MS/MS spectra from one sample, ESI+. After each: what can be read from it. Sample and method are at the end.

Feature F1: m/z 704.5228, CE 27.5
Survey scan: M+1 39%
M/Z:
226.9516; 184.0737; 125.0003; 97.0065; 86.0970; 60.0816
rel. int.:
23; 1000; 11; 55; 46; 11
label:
-; C5H15NO4P+; -; -; C5H12N+; -
Call: PC 30:1, C38H74NO8P, [M+H]+; phosphatidylcholine by its class-specific fragments. Retention time: 8.8 min.

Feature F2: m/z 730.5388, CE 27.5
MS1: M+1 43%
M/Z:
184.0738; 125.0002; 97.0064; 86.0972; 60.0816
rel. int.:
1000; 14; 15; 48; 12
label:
C5H15NO4P+; -; -; C5H12N+; -
Call: Fragments are those of a phosphatidylcholine. Mass fits PC 32:2, C40H76NO8P, as [M+H]+. Retention time: 8.9 min.

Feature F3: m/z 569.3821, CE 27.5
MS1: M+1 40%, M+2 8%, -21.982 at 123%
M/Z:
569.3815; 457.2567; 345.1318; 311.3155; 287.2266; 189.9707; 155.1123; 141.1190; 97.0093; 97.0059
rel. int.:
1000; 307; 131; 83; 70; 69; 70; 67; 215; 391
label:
C33H54NaO6+ (precursor); C25H38NaO6+; C17H22NaO6+; -; -; -; -; -; -; -
Call: Ion C33H54NaO6+, likely [M+Na]+ of C33H54O6; structure open. Likely class: Benzene and substituted derivatives. Another ion of the same compound would help confirm this. Retention time: 9.5 min.

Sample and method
Organism or sample type: Homo sapiens
Instrument: Thermo Q Exactive Orbitrap
Treatment: adipogenic differentiation cocktail
Material: Adipocyte spheroids
Time: day 0
Strain: TERT-hWA
Method: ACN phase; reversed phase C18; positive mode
Extract: ACN phase
Title: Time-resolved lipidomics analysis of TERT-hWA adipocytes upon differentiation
